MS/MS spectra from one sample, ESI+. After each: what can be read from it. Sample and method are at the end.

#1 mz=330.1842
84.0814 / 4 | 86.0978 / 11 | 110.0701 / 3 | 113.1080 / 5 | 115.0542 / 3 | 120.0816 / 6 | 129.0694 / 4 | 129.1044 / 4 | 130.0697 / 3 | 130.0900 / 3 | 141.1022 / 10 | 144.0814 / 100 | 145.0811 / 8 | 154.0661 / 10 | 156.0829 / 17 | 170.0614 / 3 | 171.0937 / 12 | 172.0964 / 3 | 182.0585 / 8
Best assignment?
Peaks explained: 171.0937 C11H11N2+, 156.0829 C11H10N+, 144.0814 C10H10N+. Likely formula C18H23N3O3 ([M+H]+, ion C18H24N3O3+). (p = 0.97). RT = 3.9 min.
Structure candidates for C18H23N3O3 [M+H]+, most likely first: CC(C)CC(NC(=O)C1Cc2c([nH]c3ccccc23)CN1)C(=O)O (in silico), p=0.10; CCC(C)C(NC(=O)C1Cc2c([nH]c3ccccc23)CN1)C(=O)O (in silico), p=0.03; none of these, p=0.87

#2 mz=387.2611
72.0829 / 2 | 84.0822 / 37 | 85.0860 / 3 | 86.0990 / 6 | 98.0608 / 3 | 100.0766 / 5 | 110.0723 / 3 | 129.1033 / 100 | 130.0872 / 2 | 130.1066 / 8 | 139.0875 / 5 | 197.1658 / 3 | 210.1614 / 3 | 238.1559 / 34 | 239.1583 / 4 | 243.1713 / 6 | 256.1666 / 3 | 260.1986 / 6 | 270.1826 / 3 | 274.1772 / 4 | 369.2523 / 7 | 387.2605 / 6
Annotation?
Fragment formulas: 369.2523 C18H33N4O4+, 260.1986 C12H26N3O3+, 243.1713 C12H23N2O3+, 238.1559 C12H20N3O2+, 129.1033 C6H13N2O+, 84.0822 C5H10N+. Likely formula C18H34N4O5 ([M+H]+, ion C18H35N4O5+). (p = 0.93). RT = 3.6 min

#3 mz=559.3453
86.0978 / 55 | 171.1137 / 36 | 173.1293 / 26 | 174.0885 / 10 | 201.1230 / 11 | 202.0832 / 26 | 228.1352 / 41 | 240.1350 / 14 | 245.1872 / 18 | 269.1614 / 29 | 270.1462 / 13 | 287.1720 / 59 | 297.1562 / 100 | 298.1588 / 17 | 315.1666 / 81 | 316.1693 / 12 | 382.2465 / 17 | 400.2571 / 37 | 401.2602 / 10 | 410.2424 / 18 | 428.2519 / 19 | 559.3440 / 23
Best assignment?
Peaks explained: 400.2571 C18H34N5O5+, 297.1562 C12H25O8+, 269.1614 C11H25O7+, 228.1352 C10H18N3O3+, 171.1137 C8H15N2O2+, 86.0978 C5H12N+. Likely formula C25H46N6O8 ([M+H]+, ion C25H47N6O8+). (p = 0.96). RT = 3.9 min

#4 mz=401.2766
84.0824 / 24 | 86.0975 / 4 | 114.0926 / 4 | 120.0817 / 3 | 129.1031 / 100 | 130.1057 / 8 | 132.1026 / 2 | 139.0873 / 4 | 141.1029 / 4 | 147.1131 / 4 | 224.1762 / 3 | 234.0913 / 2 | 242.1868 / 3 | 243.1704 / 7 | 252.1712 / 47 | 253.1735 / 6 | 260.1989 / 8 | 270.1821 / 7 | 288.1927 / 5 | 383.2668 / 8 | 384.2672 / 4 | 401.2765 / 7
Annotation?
Fragment formulas: 252.1712 C13H22N3O2+, 129.1031 C6H13N2O+, 84.0824 C5H10N+. Likely formula C19H36N4O5 ([M+H]+, ion C19H37N4O5+). (p = 0.99). RT = 3.9 min

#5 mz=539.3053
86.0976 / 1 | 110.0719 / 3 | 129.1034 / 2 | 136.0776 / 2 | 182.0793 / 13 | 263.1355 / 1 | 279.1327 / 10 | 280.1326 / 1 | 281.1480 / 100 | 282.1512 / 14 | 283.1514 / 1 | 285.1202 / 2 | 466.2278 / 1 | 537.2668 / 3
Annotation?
Likely formula C12H22N2O4 ([2M+Na]+, ion C24H44N4NaO8+). Class: Carboxylic acids and derivatives. Another ion of the same compound would help confirm this. (p = 0.92). RT = 3.6 min

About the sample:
Source given for the study: food metagenome
MS platform: maXis
Run details: extract: ethanol-water (19:1); method: C18 reverse phase, positive ESI, maXis Impact HD; material: black ant
Data set: GFOP - Food - Italy - Italy plate2
